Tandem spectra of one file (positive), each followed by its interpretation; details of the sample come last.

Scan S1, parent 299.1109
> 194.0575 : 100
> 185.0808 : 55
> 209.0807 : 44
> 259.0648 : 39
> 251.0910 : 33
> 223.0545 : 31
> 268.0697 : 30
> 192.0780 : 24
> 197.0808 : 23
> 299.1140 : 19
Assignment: The ion is C14H19O7+. Estimated probability 0.98. Retention 100 s.
Annotated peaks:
m/z 185.0808 C9H13O4+
m/z 197.0808 C10H13O4+
m/z 209.0807 C11H13O4+ (C3H6O3 lost)
m/z 251.0910 C13H15O5+ (CH4O2 lost)
m/z 299.1140 C14H19O7+ precursor

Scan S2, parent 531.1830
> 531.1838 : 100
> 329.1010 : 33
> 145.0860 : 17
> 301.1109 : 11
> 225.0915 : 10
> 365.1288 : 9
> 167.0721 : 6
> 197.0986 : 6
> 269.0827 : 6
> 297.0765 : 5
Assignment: Ion C25H32NaO11+, likely [M+Na]+ of C25H32O11; structure open. This ion alone may not settle the call. Estimated probability 0.92. Retention 106 s.
Annotated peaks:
m/z 145.0860 C7H13O3+
m/z 225.0915 C15H13O2+
m/z 269.0827 C16H13O4+
m/z 301.1109 C10H21O10+
m/z 531.1838 C25H32NaO11+ precursor

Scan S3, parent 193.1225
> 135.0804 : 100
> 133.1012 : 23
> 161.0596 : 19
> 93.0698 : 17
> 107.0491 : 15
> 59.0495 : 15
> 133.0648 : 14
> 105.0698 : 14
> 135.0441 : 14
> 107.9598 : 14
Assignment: The ion is C12H17O2+. Estimated probability 1.00. Retention 106 s.
Annotated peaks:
m/z 59.0495 C3H7O+
m/z 93.0698 C7H9+
m/z 105.0698 C8H9+ (C4H8O2 lost)
m/z 107.0491 C7H7O+ (C5H10O lost)
m/z 133.0648 C9H9O+ (C3H8O lost)
m/z 133.1012 C10H13+ (C2H4O2 lost)
m/z 135.0441 C8H7O2+ (C4H10 lost)

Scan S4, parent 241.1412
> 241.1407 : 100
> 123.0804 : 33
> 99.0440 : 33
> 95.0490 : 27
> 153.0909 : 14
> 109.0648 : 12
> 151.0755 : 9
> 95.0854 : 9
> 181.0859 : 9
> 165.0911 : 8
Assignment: Best formula C9H16N6O2 as [M+H]+; not identified further. Retention 107 s.
Annotated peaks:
m/z 99.0440 C5H7O2+
m/z 241.1407 C9H17N6O2+ precursor

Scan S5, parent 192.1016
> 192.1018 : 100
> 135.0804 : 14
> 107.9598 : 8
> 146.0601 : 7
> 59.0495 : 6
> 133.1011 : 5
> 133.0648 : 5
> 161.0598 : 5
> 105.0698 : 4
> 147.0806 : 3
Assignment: The ion is C11H14NO2+. Estimated probability 1.00. Retention 108 s.
Annotated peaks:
m/z 59.0495 C3H7O+
m/z 105.0698 C8H9+ (C3H5NO2 lost)
m/z 133.0648 C9H9O+ (C2H5NO lost)
m/z 133.1011 C10H13+ (CHNO2 lost)
m/z 146.0601 C9H8NO+ (C2H6O lost)
m/z 147.0806 C10H11O+ (CH3NO lost)
m/z 161.0598 C10H9O2+ (CH5N lost)
m/z 192.1018 C11H14NO2+ precursor

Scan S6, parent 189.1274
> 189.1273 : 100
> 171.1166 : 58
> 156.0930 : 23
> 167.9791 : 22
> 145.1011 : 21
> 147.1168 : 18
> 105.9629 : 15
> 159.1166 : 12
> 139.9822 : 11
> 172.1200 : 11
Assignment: The ion is C13H17O+. Estimated probability 1.00. Retention 109 s.
Annotated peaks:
m/z 145.1011 C11H13+ (C2H4O lost)
m/z 147.1168 C11H15+ (C2H2O lost)
m/z 159.1166 C12H15+ (CH2O lost)
m/z 171.1166 C13H15+ (H2O lost)
m/z 189.1273 C13H17O+ precursor

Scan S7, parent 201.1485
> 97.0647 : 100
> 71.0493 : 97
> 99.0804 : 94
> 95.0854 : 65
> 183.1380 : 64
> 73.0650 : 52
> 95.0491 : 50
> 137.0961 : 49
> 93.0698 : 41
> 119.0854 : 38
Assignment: The ion is C11H21O3+. Estimated probability 1.00. Retention 110 s.
Annotated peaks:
m/z 71.0493 C4H7O+
m/z 73.0650 C4H9O+
m/z 93.0698 C7H9+
m/z 95.0491 C6H7O+
m/z 95.0854 C7H11+
m/z 97.0647 C6H9O+
m/z 99.0804 C6H11O+
m/z 119.0854 C9H11+ (C2H10O3 lost)
m/z 137.0961 C9H13O+ (C2H8O2 lost)
m/z 183.1380 C11H19O2+ (H2O lost)

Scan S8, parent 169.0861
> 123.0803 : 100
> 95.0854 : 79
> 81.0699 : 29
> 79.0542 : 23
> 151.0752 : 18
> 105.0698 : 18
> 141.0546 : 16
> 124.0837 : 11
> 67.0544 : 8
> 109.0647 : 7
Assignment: The ion is C9H13O3+. Estimated probability 1.00. Retention 112 s.
Annotated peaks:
m/z 67.0544 C5H7+
m/z 79.0542 C6H7+ (C3H6O3 lost)
m/z 81.0699 C6H9+ (C3H4O3 lost)
m/z 95.0854 C7H11+ (C2H2O3 lost)
m/z 105.0698 C8H9+ (CH2O2 + H2O lost)
m/z 109.0647 C7H9O+ (C2H4O2 lost)
m/z 141.0546 C7H9O3+ (C2H4 lost)
m/z 151.0752 C9H11O2+ (H2O lost)

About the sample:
Species: Homo sapiens
MS platform: Q Exactive
Preparation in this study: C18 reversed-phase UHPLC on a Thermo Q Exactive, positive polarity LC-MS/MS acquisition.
Method: C18 RP-UHPLC, positive mode, Q Exactive
Material: feces
Data set: ONR HumanStudy
Keywords: Sleep
